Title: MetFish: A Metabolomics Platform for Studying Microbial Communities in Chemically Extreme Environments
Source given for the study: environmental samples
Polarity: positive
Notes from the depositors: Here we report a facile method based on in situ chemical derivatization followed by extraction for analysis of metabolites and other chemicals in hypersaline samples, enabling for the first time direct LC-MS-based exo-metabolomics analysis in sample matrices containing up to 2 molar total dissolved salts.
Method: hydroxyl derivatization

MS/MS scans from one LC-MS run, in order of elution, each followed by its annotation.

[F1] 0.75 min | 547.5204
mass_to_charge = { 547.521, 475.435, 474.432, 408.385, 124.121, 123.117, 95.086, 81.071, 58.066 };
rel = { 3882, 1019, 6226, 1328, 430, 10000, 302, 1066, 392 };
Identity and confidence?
Composition C35H67N2O2+; not identified further.
Annotated peaks: 547.521: C35H67N2O2+ (precursor) | 474.432: C31H56NO2+ | 408.385: C26H50NO2+ | 123.117: C9H15+ | 81.071: C6H9+

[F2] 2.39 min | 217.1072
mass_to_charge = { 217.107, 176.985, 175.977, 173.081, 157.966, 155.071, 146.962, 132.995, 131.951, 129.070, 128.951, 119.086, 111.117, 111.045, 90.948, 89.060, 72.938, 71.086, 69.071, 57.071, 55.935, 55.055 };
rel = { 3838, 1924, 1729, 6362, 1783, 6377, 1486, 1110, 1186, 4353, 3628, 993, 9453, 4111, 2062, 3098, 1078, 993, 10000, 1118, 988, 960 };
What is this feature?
Composition C10H17O5+; not identified further.
Annotated peaks: 217.107: C10H17O5+ (precursor) | 173.081: C8H13O4+ | 155.071: C8H11O3+ | 119.086: C9H11+ | 111.117: C8H15+ | 111.045: C6H7O2+ | 89.060: C4H9O2+ | 71.086: C5H11+ | 69.071: C5H9+ | 57.071: C4H9+ | 55.055: C4H7+

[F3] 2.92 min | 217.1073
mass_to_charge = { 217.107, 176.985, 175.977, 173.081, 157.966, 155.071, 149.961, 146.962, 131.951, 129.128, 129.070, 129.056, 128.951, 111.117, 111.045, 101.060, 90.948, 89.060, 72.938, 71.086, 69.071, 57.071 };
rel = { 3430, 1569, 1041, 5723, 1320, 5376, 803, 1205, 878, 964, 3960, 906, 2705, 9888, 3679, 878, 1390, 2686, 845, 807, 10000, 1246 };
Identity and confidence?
Composition C10H17O5+; not identified further.
Annotated peaks: 217.107: C10H17O5+ (precursor) | 173.081: C8H13O4+ | 155.071: C8H11O3+ | 129.128: C8H17O+ | 129.056: C6H9O3+ | 111.117: C8H15+ | 111.045: C6H7O2+ | 101.060: C5H9O2+ | 89.060: C4H9O2+ | 71.086: C5H11+ | 69.071: C5H9+ | 57.071: C4H9+

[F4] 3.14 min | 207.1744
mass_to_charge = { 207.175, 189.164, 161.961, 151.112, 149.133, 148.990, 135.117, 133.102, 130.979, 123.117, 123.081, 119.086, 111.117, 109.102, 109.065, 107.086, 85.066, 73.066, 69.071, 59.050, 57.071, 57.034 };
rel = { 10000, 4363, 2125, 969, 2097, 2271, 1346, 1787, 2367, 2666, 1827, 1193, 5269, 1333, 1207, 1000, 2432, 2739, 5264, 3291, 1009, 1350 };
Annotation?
C14H23O+; most likely C14H22O as [M+H]+. No structure assigned.
Annotated peaks: 207.175: C14H23O+ (precursor) | 189.164: C14H21+ | 151.112: C10H15O+ | 149.133: C11H17+ | 135.117: C10H15+ | 133.102: C10H13+ | 123.117: C9H15+ | 123.081: C8H11O+ | 119.086: C9H11+ | 111.117: C8H15+ | 109.102: C8H13+ | 109.065: C7H9O+ | 107.086: C8H11+ | 85.066: C5H9O+ | 73.066: C4H9O+ | 69.071: C5H9+ | 59.050: C3H7O+ | 57.071: C4H9+ | 57.034: C3H5O+
Chance of each structure for C14H22O [M+H]+: CC(=O)C(C)=CC1C(C)=CCCC1(C)C (14%) | 1-(2,6,6-Trimethyl-1-cyclohexen-1-yl)-1-penten-3-one, CCC(=O)C=CC1=C(C)CCCC1(C)C (14%) | C=C1C=C(C)OC2(C)CCCC(C)(C)C12 (3%) | other (69%)

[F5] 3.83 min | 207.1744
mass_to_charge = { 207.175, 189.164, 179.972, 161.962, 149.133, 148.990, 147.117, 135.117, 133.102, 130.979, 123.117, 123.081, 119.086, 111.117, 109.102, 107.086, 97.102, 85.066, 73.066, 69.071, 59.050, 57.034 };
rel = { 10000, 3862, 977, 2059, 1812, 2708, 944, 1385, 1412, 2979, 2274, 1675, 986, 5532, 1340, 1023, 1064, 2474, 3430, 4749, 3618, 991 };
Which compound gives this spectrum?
C14H23O+; most likely C14H22O as [M+H]+. No structure assigned.
Annotated peaks: 207.175: C14H23O+ (precursor) | 189.164: C14H21+ | 149.133: C11H17+ | 147.117: C11H15+ | 135.117: C10H15+ | 133.102: C10H13+ | 123.117: C9H15+ | 123.081: C8H11O+ | 119.086: C9H11+ | 111.117: C8H15+ | 109.102: C8H13+ | 107.086: C8H11+ | 97.102: C7H13+ | 85.066: C5H9O+ | 73.066: C4H9O+ | 69.071: C5H9+ | 59.050: C3H7O+ | 57.034: C3H5O+
Chance of each structure for C14H22O [M+H]+: CC(=O)C(C)=CC1C(C)=CCCC1(C)C (16%) | 1-(2,6,6-Trimethyl-1-cyclohexen-1-yl)-1-penten-3-one, CCC(=O)C=CC1=C(C)CCCC1(C)C (16%) | C=C1C=C(C)OC2(C)CCCC(C)(C)C12 (3%) | other (65%)

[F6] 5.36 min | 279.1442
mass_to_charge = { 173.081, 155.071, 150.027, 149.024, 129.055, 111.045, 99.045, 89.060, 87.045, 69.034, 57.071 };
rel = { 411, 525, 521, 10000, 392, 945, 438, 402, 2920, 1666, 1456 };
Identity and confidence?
C12H23O7+; most likely C12H22O7 as [M+H]+. No structure assigned.
Annotated peaks: 173.081: C8H13O4+ | 149.024: C8H5O3+ | 111.045: C6H7O2+ | 99.045: C5H7O2+ | 89.060: C4H9O2+ | 87.045: C4H7O2+ | 69.034: C4H5O+ | 57.071: C4H9+
Chance of each structure for C12H22O7 [M+H]+: OCCOCCOC=COC=COCCOCCO (18%) | OCCOCCOC1COC2C(OCCO)COC12 (in silico) (5%) | other (77%)

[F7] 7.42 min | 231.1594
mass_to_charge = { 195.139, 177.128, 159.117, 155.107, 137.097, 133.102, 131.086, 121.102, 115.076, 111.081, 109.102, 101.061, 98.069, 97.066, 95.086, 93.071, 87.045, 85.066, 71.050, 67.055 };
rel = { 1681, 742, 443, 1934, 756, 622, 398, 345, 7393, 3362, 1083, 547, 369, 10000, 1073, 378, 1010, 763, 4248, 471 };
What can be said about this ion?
C12H23O4+; most likely C12H22O4 as [M+H]+. No structure assigned.
Annotated peaks: 195.139: C12H19O2+ | 177.128: C12H17O+ | 159.117: C12H15+ | 155.107: C9H15O2+ | 137.097: C9H13O+ | 133.102: C10H13+ | 115.076: C6H11O2+ | 111.081: C7H11O+ | 109.102: C8H13+ | 101.061: C5H9O2+ | 97.066: C6H9O+ | 95.086: C7H11+ | 87.045: C4H7O2+ | 85.066: C5H9O+ | 71.050: C4H7O+ | 67.055: C5H7+

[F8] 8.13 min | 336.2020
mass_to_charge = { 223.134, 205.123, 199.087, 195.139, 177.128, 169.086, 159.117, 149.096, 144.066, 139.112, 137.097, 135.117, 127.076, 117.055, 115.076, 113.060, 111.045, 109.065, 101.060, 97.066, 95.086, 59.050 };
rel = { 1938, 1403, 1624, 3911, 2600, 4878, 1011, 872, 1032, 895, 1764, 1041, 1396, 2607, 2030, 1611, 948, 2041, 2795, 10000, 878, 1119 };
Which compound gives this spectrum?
C15H30NO7+; most likely C15H26O7 as [M+NH4]+. No structure assigned.
Annotated peaks: 223.134: C13H19O3+ | 205.123: C13H17O2+ | 195.139: C12H19O2+ | 177.128: C12H17O+ | 169.086: C9H13O3+ | 159.117: C12H15+ | 149.096: C10H13O+ | 139.112: C9H15O+ | 137.097: C9H13O+ | 135.117: C10H15+ | 127.076: C7H11O2+ | 117.055: C5H9O3+ | 115.076: C6H11O2+ | 113.060: C6H9O2+ | 111.045: C6H7O2+ | 109.065: C7H9O+ | 101.060: C5H9O2+ | 97.066: C6H9O+ | 95.086: C7H11+ | 59.050: C3H7O+
